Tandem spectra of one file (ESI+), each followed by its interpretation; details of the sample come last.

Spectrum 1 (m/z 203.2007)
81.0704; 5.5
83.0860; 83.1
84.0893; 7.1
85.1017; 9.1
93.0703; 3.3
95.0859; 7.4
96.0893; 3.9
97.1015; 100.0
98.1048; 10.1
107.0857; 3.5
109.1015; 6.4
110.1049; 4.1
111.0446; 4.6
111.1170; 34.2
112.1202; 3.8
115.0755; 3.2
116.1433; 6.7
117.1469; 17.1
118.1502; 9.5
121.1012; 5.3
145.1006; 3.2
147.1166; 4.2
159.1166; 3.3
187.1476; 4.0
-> Ion C12H27O2+, likely [M+H]+ of C12H26O2; structure open. It comes off at 252 s.
Fragment ions: 111.1170 C8H15+; 109.1015 C8H13+; 97.1015 C7H13+; 95.0859 C7H11+; 85.1017 C6H13+; 83.0860 C6H11+; 81.0704 C6H9+
Possible structures for C12H26O2 [M+H]+ (probability): 1,12-Dodecanediol, OCCCCCCCCCCCCO: 9%; 10-methylundecane-1,2-diol, CC(C)CCCCCCCC(O)CO: 3%; not listed: 88%

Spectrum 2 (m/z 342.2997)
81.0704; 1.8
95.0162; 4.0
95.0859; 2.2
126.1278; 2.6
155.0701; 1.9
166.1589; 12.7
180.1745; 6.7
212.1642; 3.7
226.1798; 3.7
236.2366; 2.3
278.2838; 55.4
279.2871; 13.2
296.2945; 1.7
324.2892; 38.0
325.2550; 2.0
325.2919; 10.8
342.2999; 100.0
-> Ion C20H40NO3+, likely [M+H]+ of C20H39NO3; structure open. It comes off at 271 s.
Fragment ions: 342.2999 precursor; 324.2892 C20H38NO2+; 278.2838 C19H36N+; 226.1798 C13H24NO2+; 212.1642 C12H22NO2+; 180.1745 C12H22N+; 166.1589 C11H20N+; 126.1278 C8H16N+; 95.0859 C7H11+

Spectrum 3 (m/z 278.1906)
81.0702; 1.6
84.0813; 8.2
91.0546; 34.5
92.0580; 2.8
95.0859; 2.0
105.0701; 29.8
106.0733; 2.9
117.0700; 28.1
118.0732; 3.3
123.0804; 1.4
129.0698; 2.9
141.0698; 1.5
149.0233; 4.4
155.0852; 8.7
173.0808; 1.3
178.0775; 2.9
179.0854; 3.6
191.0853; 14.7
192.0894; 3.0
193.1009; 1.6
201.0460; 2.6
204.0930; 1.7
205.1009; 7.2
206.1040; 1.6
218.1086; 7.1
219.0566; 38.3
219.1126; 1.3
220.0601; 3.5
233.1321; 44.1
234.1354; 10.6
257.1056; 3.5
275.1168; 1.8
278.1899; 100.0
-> The ion is C20H24N+. It comes off at 250 s.
Fragment ions: 278.1899 precursor; 233.1321 C18H17+; 218.1086 C17H14+•; 205.1009 C16H13+; 191.0853 C15H11+; 179.0854 C14H11+; 155.0852 C12H11+; 129.0698 C10H9+; 117.0700 C9H9+; 105.0701 C8H9+; 95.0859 C7H11+; 91.0546 C7H7+; 84.0813 C5H10N+

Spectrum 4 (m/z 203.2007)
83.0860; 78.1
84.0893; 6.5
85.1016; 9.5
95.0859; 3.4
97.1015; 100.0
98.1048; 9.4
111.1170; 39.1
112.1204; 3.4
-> Ion C12H27O2+, likely [M+H]+ of C12H26O2; structure open. It comes off at 263 s.
Fragment ions: 111.1170 C8H15+; 97.1015 C7H13+; 85.1016 C6H13+; 83.0860 C6H11+
Possible structures for C12H26O2 [M+H]+ (probability): 1,12-Dodecanediol, OCCCCCCCCCCCCO: 9%; 10-methylundecane-1,2-diol, CC(C)CCCCCCCC(O)CO: 3%; not listed: 88%

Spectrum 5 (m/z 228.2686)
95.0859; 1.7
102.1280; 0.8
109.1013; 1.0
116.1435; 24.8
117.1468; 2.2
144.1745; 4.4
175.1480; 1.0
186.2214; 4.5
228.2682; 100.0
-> The ion is C15H34N+. Class: Organonitrogen compounds. It comes off at 251 s.
Fragment ions: 228.2682 precursor; 186.2214 C12H28N+; 144.1745 C9H22N+; 116.1435 C7H18N+

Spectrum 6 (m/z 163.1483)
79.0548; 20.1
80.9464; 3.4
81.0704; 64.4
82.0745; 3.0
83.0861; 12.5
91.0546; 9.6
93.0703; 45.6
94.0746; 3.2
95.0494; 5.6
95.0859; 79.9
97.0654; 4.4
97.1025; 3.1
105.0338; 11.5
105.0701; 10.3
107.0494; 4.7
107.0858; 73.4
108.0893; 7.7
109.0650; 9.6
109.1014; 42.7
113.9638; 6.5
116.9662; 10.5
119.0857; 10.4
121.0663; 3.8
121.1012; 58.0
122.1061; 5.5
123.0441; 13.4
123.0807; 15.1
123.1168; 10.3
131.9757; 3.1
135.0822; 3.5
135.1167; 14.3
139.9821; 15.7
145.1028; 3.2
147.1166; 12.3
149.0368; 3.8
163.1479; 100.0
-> The ion is C12H19+. It comes off at 256 s.
Fragment ions: 163.1479 precursor; 147.1166 C11H15+; 135.1167 C10H15+; 121.1012 C9H13+; 119.0857 C9H11+; 109.1014 C8H13+; 107.0858 C8H11+; 105.0701 C8H9+; 95.0859 C7H11+; 93.0703 C7H9+; 91.0546 C7H7+; 83.0861 C6H11+; 81.0704 C6H9+; 79.0548 C6H7+

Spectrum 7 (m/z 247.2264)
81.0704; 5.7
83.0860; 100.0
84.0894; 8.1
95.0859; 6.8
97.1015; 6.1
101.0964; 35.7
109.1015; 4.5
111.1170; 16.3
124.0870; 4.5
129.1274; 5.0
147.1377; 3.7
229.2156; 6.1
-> Ion C14H31O3+, likely [M+H]+ of C14H30O3; structure open. It comes off at 251 s.
Fragment ions: 229.2156 C14H29O2+; 129.1274 C8H17O+; 111.1170 C8H15+; 109.1015 C8H13+; 101.0964 C6H13O+; 97.1015 C7H13+; 95.0859 C7H11+; 83.0860 C6H11+; 81.0704 C6H9+

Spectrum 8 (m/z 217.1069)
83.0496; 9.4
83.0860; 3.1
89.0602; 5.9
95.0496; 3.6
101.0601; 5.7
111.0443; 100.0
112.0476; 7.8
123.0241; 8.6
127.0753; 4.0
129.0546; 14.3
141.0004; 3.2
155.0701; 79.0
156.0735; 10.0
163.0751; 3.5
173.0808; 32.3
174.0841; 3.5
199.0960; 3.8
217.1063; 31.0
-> The ion is C10H17O5+. It comes off at 243 s.
Fragment ions: 217.1063 precursor; 173.0808 C8H13O4+; 155.0701 C8H11O3+; 129.0546 C6H9O3+; 127.0753 C7H11O2+; 111.0443 C6H7O2+; 101.0601 C5H9O2+; 89.0602 C4H9O2+; 83.0496 C5H7O+

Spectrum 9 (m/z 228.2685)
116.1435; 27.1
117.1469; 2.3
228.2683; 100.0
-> The ion is C15H34N+. It comes off at 262 s.
Fragment ions: 228.2683 precursor; 116.1435 C7H18N+

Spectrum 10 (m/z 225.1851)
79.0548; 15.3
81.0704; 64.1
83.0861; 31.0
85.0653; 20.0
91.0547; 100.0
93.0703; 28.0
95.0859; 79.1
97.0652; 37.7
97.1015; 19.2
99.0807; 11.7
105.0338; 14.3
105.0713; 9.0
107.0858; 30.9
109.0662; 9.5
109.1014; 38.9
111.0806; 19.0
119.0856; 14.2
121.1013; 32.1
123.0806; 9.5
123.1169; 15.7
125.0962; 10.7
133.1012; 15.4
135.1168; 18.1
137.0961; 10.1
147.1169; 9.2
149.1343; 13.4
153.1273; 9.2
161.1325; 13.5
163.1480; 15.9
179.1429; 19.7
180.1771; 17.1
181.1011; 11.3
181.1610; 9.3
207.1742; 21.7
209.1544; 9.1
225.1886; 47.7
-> The ion is C14H25O2+. It comes off at 248 s.
Fragment ions: 209.1544 C13H21O2+; 207.1742 C14H23O+; 179.1429 C12H19O+; 163.1480 C12H19+; 161.1325 C12H17+; 153.1273 C10H17O+; 147.1169 C11H15+; 137.0961 C9H13O+; 135.1168 C10H15+; 125.0962 C8H13O+; 123.0806 C8H11O+; 121.1013 C9H13+; 119.0856 C9H11+; 111.0806 C7H11O+; 109.1014 C8H13+; 107.0858 C8H11+; 99.0807 C6H11O+; 97.1015 C7H13+; 97.0652 C6H9O+; 95.0859 C7H11+; 93.0703 C7H9+; 91.0547 C7H7+; 85.0653 C5H9O+; 83.0861 C6H11+; 81.0704 C6H9+; 79.0548 C6H7+

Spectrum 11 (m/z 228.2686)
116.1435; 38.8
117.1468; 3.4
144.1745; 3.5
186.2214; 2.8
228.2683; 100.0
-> The ion is C15H34N+. It comes off at 256 s.
Fragment ions: 228.2683 precursor; 186.2214 C12H28N+; 144.1745 C9H22N+; 116.1435 C7H18N+

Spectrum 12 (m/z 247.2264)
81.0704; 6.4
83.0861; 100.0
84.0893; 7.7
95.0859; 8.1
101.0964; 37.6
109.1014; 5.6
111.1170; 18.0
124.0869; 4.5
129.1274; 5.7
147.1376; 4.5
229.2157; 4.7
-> Ion C14H31O3+, likely [M+H]+ of C14H30O3; structure open. It comes off at 246 s.
Fragment ions: 229.2157 C14H29O2+; 147.1376 C8H19O2+; 129.1274 C8H17O+; 111.1170 C8H15+; 109.1014 C8H13+; 101.0964 C6H13O+; 95.0859 C7H11+; 83.0861 C6H11+; 81.0704 C6H9+

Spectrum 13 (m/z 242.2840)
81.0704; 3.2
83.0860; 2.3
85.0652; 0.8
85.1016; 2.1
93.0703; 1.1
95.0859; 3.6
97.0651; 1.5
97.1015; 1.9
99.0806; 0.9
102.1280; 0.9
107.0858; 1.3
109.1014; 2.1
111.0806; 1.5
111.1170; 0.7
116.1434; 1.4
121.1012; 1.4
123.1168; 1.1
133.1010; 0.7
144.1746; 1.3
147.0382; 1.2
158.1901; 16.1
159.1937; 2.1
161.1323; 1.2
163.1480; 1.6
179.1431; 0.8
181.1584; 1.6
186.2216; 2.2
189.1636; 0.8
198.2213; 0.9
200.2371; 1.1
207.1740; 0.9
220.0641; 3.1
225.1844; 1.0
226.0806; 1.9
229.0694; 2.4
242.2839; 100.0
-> The ion is C16H36N+. Class: Organonitrogen compounds. It comes off at 268 s.
Fragment ions: 242.2839 precursor; 200.2371 C13H30N+; 198.2213 C13H28N+; 186.2216 C12H28N+; 158.1901 C10H24N+; 144.1746 C9H22N+; 116.1434 C7H18N+; 111.1170 C8H15+; 102.1280 C6H16N+; 97.1015 C7H13+; 85.1016 C6H13+; 83.0860 C6H11+

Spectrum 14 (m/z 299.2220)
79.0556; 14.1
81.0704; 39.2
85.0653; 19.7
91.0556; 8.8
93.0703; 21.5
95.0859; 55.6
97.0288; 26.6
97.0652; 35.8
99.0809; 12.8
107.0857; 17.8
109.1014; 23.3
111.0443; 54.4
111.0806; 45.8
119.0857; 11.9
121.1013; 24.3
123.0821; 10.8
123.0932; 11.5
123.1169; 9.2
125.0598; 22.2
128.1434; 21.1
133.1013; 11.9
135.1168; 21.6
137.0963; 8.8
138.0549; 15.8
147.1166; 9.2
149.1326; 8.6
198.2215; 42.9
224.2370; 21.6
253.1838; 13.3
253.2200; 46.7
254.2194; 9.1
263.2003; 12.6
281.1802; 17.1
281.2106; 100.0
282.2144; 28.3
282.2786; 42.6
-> Ion C17H31O4+, likely [M+H]+ of C17H30O4; structure open. It comes off at 246 s.
Fragment ions: 281.2106 C17H29O3+; 263.2003 C17H27O2+; 149.1326 C11H17+; 147.1166 C11H15+; 137.0963 C9H13O+; 135.1168 C10H15+; 133.1013 C10H13+; 125.0598 C7H9O2+; 121.1013 C9H13+; 119.0857 C9H11+; 111.0806 C7H11O+; 111.0443 C6H7O2+; 109.1014 C8H13+; 107.0857 C8H11+; 99.0809 C6H11O+; 97.0652 C6H9O+; 97.0288 C5H5O2+; 95.0859 C7H11+; 93.0703 C7H9+; 85.0653 C5H9O+; 81.0704 C6H9+

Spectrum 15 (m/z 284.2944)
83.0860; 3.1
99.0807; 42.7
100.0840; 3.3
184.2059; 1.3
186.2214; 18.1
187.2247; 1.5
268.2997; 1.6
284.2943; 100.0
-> The ion is C18H38NO+. It comes off at 263 s.
Fragment ions: 284.2943 precursor; 186.2214 C12H28N+; 99.0807 C6H11O+; 83.0860 C6H11+

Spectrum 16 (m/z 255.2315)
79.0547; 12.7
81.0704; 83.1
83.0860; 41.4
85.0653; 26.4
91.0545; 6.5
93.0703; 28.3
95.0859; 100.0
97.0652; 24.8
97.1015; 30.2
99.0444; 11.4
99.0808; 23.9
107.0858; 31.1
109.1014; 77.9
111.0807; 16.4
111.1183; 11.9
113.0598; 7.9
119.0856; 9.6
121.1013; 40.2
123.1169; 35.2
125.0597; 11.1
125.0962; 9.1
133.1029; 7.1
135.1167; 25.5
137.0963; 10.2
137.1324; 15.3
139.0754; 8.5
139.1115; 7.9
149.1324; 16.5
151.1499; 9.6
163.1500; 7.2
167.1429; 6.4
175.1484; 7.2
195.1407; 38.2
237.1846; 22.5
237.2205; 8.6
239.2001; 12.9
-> The ion is C16H31O2+. It comes off at 265 s.
Fragment ions: 239.2001 C15H27O2+; 175.1484 C13H19+; 167.1429 C11H19O+; 139.1115 C9H15O+; 137.1324 C10H17+; 137.0963 C9H13O+; 135.1167 C10H15+; 125.0962 C8H13O+; 121.1013 C9H13+; 119.0856 C9H11+; 113.0598 C6H9O2+; 111.0807 C7H11O+; 109.1014 C8H13+; 107.0858 C8H11+; 99.0808 C6H11O+; 99.0444 C5H7O2+; 97.1015 C7H13+; 97.0652 C6H9O+; 95.0859 C7H11+; 93.0703 C7H9+; 91.0545 C7H7+; 85.0653 C5H9O+; 83.0860 C6H11+; 81.0704 C6H9+; 79.0547 C6H7+

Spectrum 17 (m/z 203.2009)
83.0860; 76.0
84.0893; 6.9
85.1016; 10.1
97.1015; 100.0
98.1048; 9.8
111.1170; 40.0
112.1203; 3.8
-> Ion C12H27O2+, likely [M+H]+ of C12H26O2; structure open. It comes off at 268 s.
Fragment ions: 111.1170 C8H15+; 97.1015 C7H13+; 85.1016 C6H13+; 83.0860 C6H11+
Possible structures for C12H26O2 [M+H]+ (probability): 1,12-Dodecanediol, OCCCCCCCCCCCCO: 9%; 10-methylundecane-1,2-diol, CC(C)CCCCCCCC(O)CO: 3%; not listed: 88%

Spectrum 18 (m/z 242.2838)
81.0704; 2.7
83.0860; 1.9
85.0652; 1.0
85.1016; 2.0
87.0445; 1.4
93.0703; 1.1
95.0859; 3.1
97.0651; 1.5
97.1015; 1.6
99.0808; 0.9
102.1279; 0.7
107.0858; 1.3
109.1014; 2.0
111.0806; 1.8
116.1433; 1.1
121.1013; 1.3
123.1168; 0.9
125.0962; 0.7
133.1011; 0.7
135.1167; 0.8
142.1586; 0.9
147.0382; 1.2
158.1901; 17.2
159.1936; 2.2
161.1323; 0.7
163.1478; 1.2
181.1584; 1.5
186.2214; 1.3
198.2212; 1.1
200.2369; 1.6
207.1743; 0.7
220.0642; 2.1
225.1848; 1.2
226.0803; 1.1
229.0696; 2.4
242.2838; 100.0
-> The ion is C16H36N+. It comes off at 262 s.
Fragment ions: 242.2838 precursor; 200.2369 C13H30N+; 198.2212 C13H28N+; 186.2214 C12H28N+; 158.1901 C10H24N+; 142.1586 C9H20N+; 116.1433 C7H18N+; 102.1279 C6H16N+; 97.1015 C7H13+; 85.1016 C6H13+; 83.0860 C6H11+

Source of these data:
MS platform: Q Exactive
Study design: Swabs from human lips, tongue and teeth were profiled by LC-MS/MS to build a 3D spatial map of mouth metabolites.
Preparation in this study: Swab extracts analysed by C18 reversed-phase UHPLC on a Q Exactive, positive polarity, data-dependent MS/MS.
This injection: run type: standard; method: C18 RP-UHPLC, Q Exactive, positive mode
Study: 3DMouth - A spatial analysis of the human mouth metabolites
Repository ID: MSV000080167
